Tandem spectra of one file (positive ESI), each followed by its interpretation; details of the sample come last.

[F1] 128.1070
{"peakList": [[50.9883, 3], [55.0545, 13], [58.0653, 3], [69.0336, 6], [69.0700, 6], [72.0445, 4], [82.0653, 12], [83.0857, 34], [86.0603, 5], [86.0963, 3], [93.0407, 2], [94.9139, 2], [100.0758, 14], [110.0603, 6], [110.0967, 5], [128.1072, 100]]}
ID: Composition C7H14NO+; not identified further. RT 10.2 min.
Peaks: 55.0545 = C4H7+; 58.0653 = C3H8N+; 69.0336 = C4H5O+; 69.0700 = C5H9+; 72.0445 = C3H6NO+; 82.0653 = C5H8N+; 83.0857 = C6H11+; 86.0603 = C4H8NO+; 86.0963 = C5H12N+; 100.0758 = C5H10NO+; 110.0967 = C7H12N+; 128.1072 = C7H14NO+ precursor

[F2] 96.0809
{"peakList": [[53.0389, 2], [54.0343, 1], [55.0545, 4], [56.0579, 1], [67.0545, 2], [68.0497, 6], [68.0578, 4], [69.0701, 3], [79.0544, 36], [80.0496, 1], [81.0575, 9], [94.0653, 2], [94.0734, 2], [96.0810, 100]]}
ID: Composition C6H10N+; not identified further. RT 10.1 min.
Peaks: 53.0389 = C4H5+; 55.0545 = C4H7+; 67.0545 = C5H7+; 68.0497 = C4H6N+; 69.0701 = C5H9+; 79.0544 = C6H7+; 96.0810 = C6H10N+ precursor

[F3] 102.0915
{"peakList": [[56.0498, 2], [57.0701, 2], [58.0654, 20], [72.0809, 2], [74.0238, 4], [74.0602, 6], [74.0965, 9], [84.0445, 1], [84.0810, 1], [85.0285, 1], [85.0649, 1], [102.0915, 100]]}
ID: Composition C5H12NO+; not identified further. RT 10.5 min.
Peaks: 56.0498 = C3H6N+; 57.0701 = C4H9+; 58.0654 = C3H8N+; 72.0809 = C4H10N+; 74.0602 = C3H8NO+; 74.0965 = C4H12N+; 84.0810 = C5H10N+; 102.0915 = C5H12NO+ precursor

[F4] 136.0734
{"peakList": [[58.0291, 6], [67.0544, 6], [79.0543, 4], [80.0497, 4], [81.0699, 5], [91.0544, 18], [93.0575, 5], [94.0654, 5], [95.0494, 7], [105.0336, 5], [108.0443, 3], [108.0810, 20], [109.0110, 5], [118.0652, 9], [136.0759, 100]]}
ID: Composition C8H10NO+; not identified further. RT 10.5 min.
Peaks: 58.0291 = C2H4NO+; 67.0544 = C5H7+; 79.0543 = C6H7+; 80.0497 = C5H6N+; 81.0699 = C6H9+; 91.0544 = C7H7+; 94.0654 = C6H8N+; 95.0494 = C6H7O+; 105.0336 = C7H5O+; 108.0443 = C6H6NO+; 108.0810 = C7H10N+; 118.0652 = C8H8N+; 136.0759 = C8H10NO+ precursor

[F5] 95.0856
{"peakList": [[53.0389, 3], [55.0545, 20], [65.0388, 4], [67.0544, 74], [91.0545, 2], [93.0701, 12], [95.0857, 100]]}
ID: Composition C7H11+; not identified further. RT 10.2 min.
Peaks: 53.0389 = C4H5+; 55.0545 = C4H7+; 65.0388 = C5H5+; 67.0544 = C5H7+; 95.0857 = C7H11+ precursor

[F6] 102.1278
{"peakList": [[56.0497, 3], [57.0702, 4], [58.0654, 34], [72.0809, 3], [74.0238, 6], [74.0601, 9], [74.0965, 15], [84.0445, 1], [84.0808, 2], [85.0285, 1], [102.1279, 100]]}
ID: C6H16N+; most likely C6H15N as [M+H]+. No structure assigned. RT 10.3 min.
Chance of each structure for C6H15N [M+H]+: Triethylamine, CCN(CC)CC, p=56%; hexylamine, CCCCCCN, p=4%; none of these, p=40%
Peaks: 57.0702 = C4H9+; 58.0654 = C3H8N+; 72.0809 = C4H10N+; 74.0965 = C4H12N+; 102.1279 = C6H16N+ precursor

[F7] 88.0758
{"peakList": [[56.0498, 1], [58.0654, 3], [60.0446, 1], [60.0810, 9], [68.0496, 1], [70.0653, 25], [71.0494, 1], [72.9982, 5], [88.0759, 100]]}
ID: C4H10NO+; most likely C4H9NO as [M+H]+. No structure assigned. RT 10.2 min.
Chance of each structure for C4H9NO [M+H]+: 2-methylazetidin-2-ol, CC1(O)CCN1, p=4%; 3-aminobut-3-en-2-ol, C=C(N)C(C)O, p=4%; 1-imino-2-methylpropan-2-ol, CC(C)(O)C=N, p=3%; none of these, p=89%
Peaks: 56.0498 = C3H6N+; 58.0654 = C3H8N+; 60.0810 = C3H10N+; 70.0653 = C4H8N+; 88.0759 = C4H10NO+ precursor

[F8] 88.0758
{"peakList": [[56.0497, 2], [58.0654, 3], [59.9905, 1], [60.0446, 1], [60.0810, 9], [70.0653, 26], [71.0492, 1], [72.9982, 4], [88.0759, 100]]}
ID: C4H10NO+; most likely C4H9NO as [M+H]+. No structure assigned. RT 10.0 min.
Chance of each structure for C4H9NO [M+H]+: 3-iminobutan-2-ol, CC(=N)C(C)O, p=7%; 4-iminobutan-2-ol, CC(O)CC=N, p=7%; 4-iminobutan-1-ol, N=CCCCO, p=5%; none of these, p=81%
Peaks: 56.0497 = C3H6N+; 58.0654 = C3H8N+; 60.0446 = C2H6NO+; 60.0810 = C3H10N+; 70.0653 = C4H8N+; 71.0492 = C4H7O+; 88.0759 = C4H10NO+ precursor

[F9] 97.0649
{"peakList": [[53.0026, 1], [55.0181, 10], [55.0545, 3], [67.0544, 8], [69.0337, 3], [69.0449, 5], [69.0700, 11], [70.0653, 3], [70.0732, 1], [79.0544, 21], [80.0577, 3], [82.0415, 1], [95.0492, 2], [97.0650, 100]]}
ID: The ion is best explained as C6H9O+. RT 10.2 min.
Peaks: 53.0026 = C3HO+; 55.0181 = C3H3O+; 55.0545 = C4H7+; 67.0544 = C5H7+; 69.0337 = C4H5O+; 69.0700 = C5H9+; 79.0544 = C6H7+; 97.0650 = C6H9O+ precursor

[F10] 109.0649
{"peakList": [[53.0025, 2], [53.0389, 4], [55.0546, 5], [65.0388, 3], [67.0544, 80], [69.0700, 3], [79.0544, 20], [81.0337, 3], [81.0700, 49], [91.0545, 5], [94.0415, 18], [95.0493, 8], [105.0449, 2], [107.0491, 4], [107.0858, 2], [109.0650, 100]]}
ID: Composition C7H9O+; not identified further. RT 10.5 min.
Peaks: 53.0389 = C4H5+; 55.0546 = C4H7+; 67.0544 = C5H7+; 79.0544 = C6H7+; 81.0700 = C6H9+; 91.0545 = C7H7+; 94.0415 = C6H6O+•; 95.0493 = C6H7O+; 109.0650 = C7H9O+ precursor

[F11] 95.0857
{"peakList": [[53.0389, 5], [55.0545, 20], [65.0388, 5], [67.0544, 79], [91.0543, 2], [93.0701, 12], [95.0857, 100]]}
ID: Composition C7H11+; not identified further. RT 10.4 min.
Peaks: 53.0389 = C4H5+; 55.0545 = C4H7+; 65.0388 = C5H5+; 67.0544 = C5H7+; 95.0857 = C7H11+ precursor

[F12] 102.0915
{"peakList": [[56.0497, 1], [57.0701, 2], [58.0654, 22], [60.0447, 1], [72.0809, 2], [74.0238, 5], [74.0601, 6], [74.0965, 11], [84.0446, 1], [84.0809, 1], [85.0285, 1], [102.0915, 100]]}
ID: Composition C5H12NO+; not identified further. RT 10.2 min.
Peaks: 56.0497 = C3H6N+; 57.0701 = C4H9+; 58.0654 = C3H8N+; 72.0809 = C4H10N+; 74.0601 = C3H8NO+; 74.0965 = C4H12N+; 84.0809 = C5H10N+; 102.0915 = C5H12NO+ precursor

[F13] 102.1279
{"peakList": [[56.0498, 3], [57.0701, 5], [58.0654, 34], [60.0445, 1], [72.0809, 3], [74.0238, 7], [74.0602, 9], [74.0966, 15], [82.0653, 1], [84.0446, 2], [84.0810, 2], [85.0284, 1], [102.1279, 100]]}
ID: C6H16N+; most likely C6H15N as [M+H]+. No structure assigned. RT 10.5 min.
Chance of each structure for C6H15N [M+H]+: Triethylamine, CCN(CC)CC, p=56%; hexylamine, CCCCCCN, p=4%; none of these, p=40%
Peaks: 57.0701 = C4H9+; 58.0654 = C3H8N+; 72.0809 = C4H10N+; 74.0966 = C4H12N+; 102.1279 = C6H16N+ precursor

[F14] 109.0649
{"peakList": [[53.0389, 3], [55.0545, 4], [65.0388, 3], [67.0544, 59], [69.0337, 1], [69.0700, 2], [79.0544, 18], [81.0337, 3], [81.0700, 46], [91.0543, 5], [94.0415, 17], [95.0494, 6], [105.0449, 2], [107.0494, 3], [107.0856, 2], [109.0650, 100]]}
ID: C7H9O+; most likely C7H8O as [M+H]+. No structure assigned. RT 10.2 min.
Peaks: 53.0389 = C4H5+; 55.0545 = C4H7+; 65.0388 = C5H5+; 67.0544 = C5H7+; 79.0544 = C6H7+; 81.0337 = C5H5O+; 81.0700 = C6H9+; 91.0543 = C7H7+; 94.0415 = C6H6O+•; 95.0494 = C6H7O+; 109.0650 = C7H9O+ precursor

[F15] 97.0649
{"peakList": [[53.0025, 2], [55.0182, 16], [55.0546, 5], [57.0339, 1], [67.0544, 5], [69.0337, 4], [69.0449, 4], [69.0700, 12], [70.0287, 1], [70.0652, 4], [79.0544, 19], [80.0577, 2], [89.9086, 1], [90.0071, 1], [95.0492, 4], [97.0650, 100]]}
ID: Precursor ion composition C6H9O+; no structure assigned. RT 10.4 min.
Peaks: 53.0025 = C3HO+; 55.0182 = C3H3O+; 55.0546 = C4H7+; 57.0339 = C3H5O+; 67.0544 = C5H7+; 69.0337 = C4H5O+; 69.0700 = C5H9+; 79.0544 = C6H7+; 97.0650 = C6H9O+ precursor

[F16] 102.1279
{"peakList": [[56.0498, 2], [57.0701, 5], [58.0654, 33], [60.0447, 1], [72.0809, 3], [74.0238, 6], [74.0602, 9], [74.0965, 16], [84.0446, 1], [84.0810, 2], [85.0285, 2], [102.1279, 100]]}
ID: C6H16N+; most likely C6H15N as [M+H]+. No structure assigned. Class: Organonitrogen compounds. RT 10.1 min.
Chance of each structure for C6H15N [M+H]+: Triethylamine, CCN(CC)CC, p=56%; hexylamine, CCCCCCN, p=4%; none of these, p=40%
Peaks: 57.0701 = C4H9+; 58.0654 = C3H8N+; 72.0809 = C4H10N+; 74.0965 = C4H12N+; 102.1279 = C6H16N+ precursor

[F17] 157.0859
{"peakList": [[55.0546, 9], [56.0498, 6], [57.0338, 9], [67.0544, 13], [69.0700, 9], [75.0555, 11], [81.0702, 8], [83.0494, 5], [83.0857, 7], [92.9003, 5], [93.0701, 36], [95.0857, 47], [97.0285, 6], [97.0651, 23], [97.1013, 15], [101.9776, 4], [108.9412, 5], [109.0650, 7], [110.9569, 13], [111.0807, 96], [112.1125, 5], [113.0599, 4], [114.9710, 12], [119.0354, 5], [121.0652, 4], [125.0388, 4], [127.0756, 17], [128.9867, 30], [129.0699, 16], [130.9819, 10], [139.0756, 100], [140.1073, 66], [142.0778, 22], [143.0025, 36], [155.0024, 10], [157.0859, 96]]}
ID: Composition C8H13O3+; not identified further. RT 10.2 min.
Peaks: 55.0546 = C4H7+; 57.0338 = C3H5O+; 67.0544 = C5H7+; 69.0700 = C5H9+; 81.0702 = C6H9+; 83.0494 = C5H7O+; 83.0857 = C6H11+; 93.0701 = C7H9+; 95.0857 = C7H11+; 97.0285 = C5H5O2+; 97.0651 = C6H9O+; 109.0650 = C7H9O+; 111.0807 = C7H11O+; 127.0756 = C7H11O2+; 139.0756 = C8H11O2+; 157.0859 = C8H13O3+ precursor

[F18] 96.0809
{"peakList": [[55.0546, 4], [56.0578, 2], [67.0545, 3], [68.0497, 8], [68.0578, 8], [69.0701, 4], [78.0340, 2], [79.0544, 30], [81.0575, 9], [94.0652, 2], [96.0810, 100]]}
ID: Composition C6H10N+; not identified further. RT 10.4 min.
Peaks: 55.0546 = C4H7+; 67.0545 = C5H7+; 68.0497 = C4H6N+; 69.0701 = C5H9+; 79.0544 = C6H7+; 96.0810 = C6H10N+ precursor

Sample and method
Mass spectrometer: Q Exactive HF
This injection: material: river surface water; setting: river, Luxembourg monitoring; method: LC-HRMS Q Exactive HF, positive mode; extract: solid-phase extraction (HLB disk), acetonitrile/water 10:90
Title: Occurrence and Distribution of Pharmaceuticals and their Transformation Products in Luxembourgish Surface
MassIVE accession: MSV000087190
